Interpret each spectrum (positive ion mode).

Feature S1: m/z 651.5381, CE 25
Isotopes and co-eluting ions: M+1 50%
79.0552|95 (C6H7+),
81.0708|146 (C6H9+),
85.1020|95 (C6H13+),
91.0551|147 (C7H7+),
93.0708|116 (C7H9+),
95.0864|178 (C7H11+),
109.1021|92 (C8H13+),
119.0859|88 (C9H11+),
131.0862|103 (C10H11+),
651.5372|999 (C43H71O4+ (precursor))
C43H71O4+; most likely C43H72O5 as [M+H-H2O]+. No structure assigned. Retention time: 525 s.

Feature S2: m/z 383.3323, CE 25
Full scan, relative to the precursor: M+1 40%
81.0708|37 (C6H9+),
90.9776|9,
95.0863|14 (C7H11+),
157.1024|13 (C12H13+),
197.2286|7 (C14H29+),
341.2686|8,
365.3205|9,
383.3321|999 (C27H43O+ (precursor))
The ion is C27H43O+. Likely class: Steroids and steroid derivatives. Retention time: 526 s.

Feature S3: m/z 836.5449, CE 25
81.0707|31,
86.0972|97,
95.0862|51 (C7H11+),
125.0008|50,
184.0739|999,
185.0776|411,
186.0786|320,
187.0818|45,
623.5041|64 (C34H72O7P+),
651.5377|520
phosphatidylserine; PS 40:6; C46H78NO10P; [M+H]+. Retention time: 527 s.

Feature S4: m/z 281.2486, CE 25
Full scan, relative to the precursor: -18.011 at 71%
81.0709|899 (C6H9+),
82.9457|445,
83.0863|972 (C6H11+),
95.0864|999 (C7H11+),
97.1020|871 (C7H13+),
109.1021|934 (C8H13+),
111.1179|407 (C8H15+),
123.1175|454 (C9H15+),
245.2271|928,
263.2369|617
The ion is C18H33O2+. Retention time: 528 s.

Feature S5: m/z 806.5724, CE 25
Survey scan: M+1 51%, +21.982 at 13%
86.0973|48 (C5H12N+),
125.0005|23,
184.0740|999 (C5H15NO4P+),
806.5726|49 (C46H81NO8P+ (precursor))
Lipid PC 38:6 (C46H80NO8P, [M+H]+); chains and positions are not fixed. Retention time: 528 s.

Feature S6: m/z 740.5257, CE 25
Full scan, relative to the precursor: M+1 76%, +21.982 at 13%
81.0708|50 (C6H9+),
93.0709|34,
95.0863|64 (C7H11+),
107.0864|26,
109.1020|33,
121.1019|37,
123.1176|24,
135.1177|33,
263.2380|23,
599.5065|999 (C39H67O4+)
[M+H]+ of PE 36:4, C41H74NO8P (rule-based lipid annotation). Retention time: 529 s.

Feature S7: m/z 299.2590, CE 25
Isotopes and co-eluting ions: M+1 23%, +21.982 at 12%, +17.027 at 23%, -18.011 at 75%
81.0710|752 (C6H9+),
83.0865|688 (C6H11+),
95.0864|999 (C7H11+),
97.1018|822 (C7H13+),
109.1019|978 (C8H13+),
111.1177|452 (C8H15+),
123.1173|556 (C9H15+),
245.2281|734 (C18H29+ (loss of 3 H2O)),
263.2392|707 (C18H31O+ (loss of 2 H2O)),
299.2615|461 (C18H35O3+ (precursor))
Level 3: related to FA 18:2, with +H2O (+18.0106 Da). Ion formula C18H35O3+. The link is tentative. Retention time: 529 s.

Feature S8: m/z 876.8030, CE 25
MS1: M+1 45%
95.0862|92 (C7H11+),
184.0743|336,
265.2537|85 (C18H33O+),
374.9457|66,
543.4910|134,
577.5202|999,
603.5370|577,
667.4878|145,
726.5584|129,
808.4891|148
[M+NH4]+ of TG 52:2, C55H102O6 (rule-based lipid annotation). Retention time: 530 s.

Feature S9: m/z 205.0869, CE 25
149.0240|999 (C8H5O3+ (loss of C4H8))
The ion is C12H13O3+. Retention time: 531 s.

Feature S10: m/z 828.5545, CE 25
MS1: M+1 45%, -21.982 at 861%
86.0973|149 (C5H12N+),
146.9824|263 (C2H5NaO4P+),
184.0745|21,
513.2380|23,
623.5068|106,
645.4880|999 (C34H71NaO7P+),
769.4811|458,
828.5554|345 (C46H80NNaO8P+ (precursor))
C46H80NNaO8P+; most likely C46H80NO8P as [M+Na]+. No structure assigned. Retention time: 531 s.

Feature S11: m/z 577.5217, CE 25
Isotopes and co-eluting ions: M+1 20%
81.0709|153 (C6H9+),
83.0863|122 (C6H11+),
85.1021|73 (C6H13+),
95.0863|196 (C7H11+),
97.1019|98 (C7H13+),
109.1020|128 (C8H13+),
121.1019|57 (C9H13+),
239.2383|85 (C16H31O+),
265.2549|67 (C18H33O+),
577.5206|999 (C37H69O4+ (precursor))
The ion is C37H69O4+. Retention time: 534 s.

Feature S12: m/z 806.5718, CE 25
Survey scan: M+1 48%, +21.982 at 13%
86.0973|47 (C5H12N+),
125.0005|23,
184.0740|999 (C5H15NO4P+),
806.5731|55 (C46H81NO8P+ (precursor))
Lipid PC 38:6 (C46H80NO8P, [M+H]+); chains and positions are not fixed. Retention time: 535 s.

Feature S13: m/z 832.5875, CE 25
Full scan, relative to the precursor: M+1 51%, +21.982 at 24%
86.0973|45 (C5H12N+),
125.0004|26,
184.0741|999 (C5H15NO4P+),
832.5894|53 (C48H83NO8P+ (precursor))
C48H83NO8P+; most likely C48H82NO8P as [M+H]+. No structure assigned. Retention time: 535 s.

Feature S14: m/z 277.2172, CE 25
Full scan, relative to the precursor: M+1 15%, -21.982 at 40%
119.0865|113 (C9H11+),
121.1020|97 (C9H13+),
133.1016|196 (C10H13+),
147.1180|108 (C11H15+),
149.1335|98 (C11H17+),
231.2124|283 (C17H27+ (loss of CH2O2)),
241.1962|112 (C18H25+ (loss of 2 H2O)),
249.2222|131,
259.2083|194 (C18H27O+ (loss of H2O)),
277.2172|999 (C18H29O2+ (precursor))
The ion is C18H29O2+. Retention time: 536 s.

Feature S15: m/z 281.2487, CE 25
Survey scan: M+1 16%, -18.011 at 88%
81.0708|793 (C6H9+),
82.9458|416,
83.0865|898 (C6H11+),
95.0864|999 (C7H11+),
97.1020|803 (C7H13+),
109.1021|675 (C8H13+),
123.1174|399 (C9H15+),
151.0292|352,
245.2279|724 (C18H29+ (loss of 2 H2O)),
263.2373|536
The ion is C18H33O2+. Likely class: Fatty Acyls. Retention time: 537 s.

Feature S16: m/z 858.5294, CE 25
86.0974|48 (C5H12N+),
120.9669|45,
125.0006|29,
184.0742|999,
207.9991|285 (C3H8NNaO6P+),
651.5366|52,
673.5201|127,
771.4976|20
The ion is C46H78NNaO10P+. Retention time: 539 s.

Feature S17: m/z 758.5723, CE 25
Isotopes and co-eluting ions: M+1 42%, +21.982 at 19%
86.0973|43 (C5H12N+),
125.0004|21,
184.0741|999 (C5H15NO4P+),
758.5723|50 (C42H81NO8P+ (precursor))
Lipid PC 34:2 (C42H80NO8P, [M+H]+); chains and positions are not fixed. Retention time: 540 s.

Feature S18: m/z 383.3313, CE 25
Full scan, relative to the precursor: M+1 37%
81.0707|38 (C6H9+),
83.0865|9 (C6H11+),
95.0865|17 (C7H11+),
109.1021|22 (C8H13+),
123.0691|9,
157.1025|16 (C12H13+),
247.2427|12,
257.8854|9,
365.3226|20 (C27H41+ (loss of H2O)),
383.3322|999 (C27H43O+ (precursor))
The ion is C27H43O+. Retention time: 540 s.

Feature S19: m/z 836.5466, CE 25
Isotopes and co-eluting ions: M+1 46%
81.0708|49 (C6H9+),
91.0551|47 (C7H7+),
93.0710|38,
95.0865|59 (C7H11+),
109.1019|34,
119.0864|38,
131.0862|40,
184.0741|79,
341.3062|66,
651.5377|999
Level 3: PS 40:6 | C46H78NO10P | [M+H]+. Retention time: 541 s.

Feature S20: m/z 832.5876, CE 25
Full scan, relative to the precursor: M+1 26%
86.0973|56 (C5H12N+),
125.0005|24,
184.0741|999 (C5H15NO4P+),
832.5879|54 (C48H83NO8P+ (precursor))
C48H83NO8P+; most likely C48H82NO8P as [M+H]+. No structure assigned. Retention time: 542 s.

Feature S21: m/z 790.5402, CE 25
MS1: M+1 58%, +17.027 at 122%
81.0709|51 (C6H9+),
91.0551|47 (C7H7+),
93.0708|43 (C7H9+),
95.0864|68 (C7H11+),
109.1020|37,
121.1019|37,
131.0862|43 (C10H11+),
265.2531|37,
339.2904|48,
649.5215|999
Lipid: PE 40:7 (C45H76NO8P, [M+H]+). Retention time: 543 s.

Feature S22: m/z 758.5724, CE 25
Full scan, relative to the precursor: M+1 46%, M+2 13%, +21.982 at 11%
86.0973|40,
125.0006|24,
184.0741|999 (C5H15NO4P+),
758.5734|42 (C42H81NO8P+ (precursor))
Lipid PC 34:2 (C42H80NO8P, [M+H]+); chains and positions are not fixed. Retention time: 546 s.

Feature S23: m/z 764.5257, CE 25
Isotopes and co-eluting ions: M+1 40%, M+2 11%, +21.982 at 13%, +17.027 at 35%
81.0708|44 (C6H9+),
91.0552|40,
93.0709|34,
95.0865|56 (C7H11+),
109.1022|36,
119.0863|27,
131.0863|35,
239.2377|29,
313.2744|41,
623.5064|999
PE 38:6, C43H74NO8P, [M+H]+; phosphatidylethanolamine by its class-specific fragments. Retention time: 548 s.

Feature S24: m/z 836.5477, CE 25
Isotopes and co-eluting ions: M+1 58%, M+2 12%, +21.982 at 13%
81.0709|57 (C6H9+),
91.0552|50 (C7H7+),
93.0707|40,
95.0864|67 (C7H11+),
105.0709|33,
117.0708|35,
184.0742|309,
185.0782|42,
341.3065|70,
651.5378|999
Level 3: PS 40:6 | C46H78NO10P | [M+H]+. Retention time: 549 s.

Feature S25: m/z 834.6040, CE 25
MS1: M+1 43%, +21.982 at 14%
86.0974|49 (C5H12N+),
120.9668|25,
167.9806|40,
184.0742|999 (C5H15NO4P+),
207.9991|216,
373.2133|31,
487.2242|36,
552.2486|45,
627.5372|28,
649.5200|81 (C36H74O7P+)
[M+H]+ of PC 40:6, C48H84NO8P (rule-based lipid annotation). Retention time: 549 s.

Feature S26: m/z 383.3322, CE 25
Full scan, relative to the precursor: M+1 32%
81.0708|40 (C6H9+),
95.0859|10 (C7H11+),
109.1021|13 (C8H13+),
144.8710|9,
157.1019|8 (C12H13+),
247.2444|14 (C18H31+),
365.3188|12,
367.3351|9,
383.3322|999 (C27H43O+ (precursor))
The ion is C27H43O+. Retention time: 550 s.

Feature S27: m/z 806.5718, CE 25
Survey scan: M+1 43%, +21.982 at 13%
86.0974|69 (C5H12N+),
125.0005|29,
146.9824|64,
184.0742|999 (C5H15NO4P+),
597.4870|23,
623.4970|41,
647.5047|24,
648.5084|24,
747.4901|21,
806.5704|68 (C46H81NO8P+ (precursor))
C46H81NO8P+; most likely C46H80NO8P as [M+H]+. No structure assigned. Retention time: 551 s.

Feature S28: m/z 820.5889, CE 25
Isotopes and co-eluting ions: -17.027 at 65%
86.0974|71 (C5H12N+),
125.0004|29,
146.9823|34,
184.0741|999 (C5H15NO4P+),
502.3319|39,
597.4880|26,
820.5920|46 (C47H83NO8P+ (precursor))
C47H83NO8P+; most likely C47H82NO8P as [M+H]+. No structure assigned. Likely class: Glycerophospholipids. Retention time: 556 s.

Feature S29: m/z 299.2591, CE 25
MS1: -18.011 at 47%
81.0709|710 (C6H9+),
83.0865|943 (C6H11+),
95.0864|999 (C7H11+),
97.1018|877 (C7H13+),
109.1020|867 (C8H13+),
123.1179|504 (C9H15+),
155.1438|460 (C10H19O+),
245.2280|979 (C18H29+ (loss of 3 H2O)),
263.2370|835,
299.2594|582 (C18H35O3+ (precursor))
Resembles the [M+H]+ spectrum of FA 18:2 (m/z 281.2475); the precursor differs by +H2O. That gives C18H35O3+. Most simply water added: a hydrated form, or a less dehydrated ion of the same compound, position undetermined. The link is tentative. Retention time: 559 s.

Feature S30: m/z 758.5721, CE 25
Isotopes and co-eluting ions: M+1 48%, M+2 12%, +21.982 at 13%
86.0973|35,
184.0740|999 (C5H15NO4P+),
758.5745|52 (C42H81NO8P+ (precursor))
Lipid PC 34:2 (C42H80NO8P, [M+H]+); chains and positions are not fixed. Retention time: 560 s.

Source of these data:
Source: Mus musculus
Instrument: Thermo Q Exactive Plus Orbitrap
Method: positive mode, reversed phase C18
Material: liver
Treatment: normal diet
Genotype: wild type
Time: 16 weeks
This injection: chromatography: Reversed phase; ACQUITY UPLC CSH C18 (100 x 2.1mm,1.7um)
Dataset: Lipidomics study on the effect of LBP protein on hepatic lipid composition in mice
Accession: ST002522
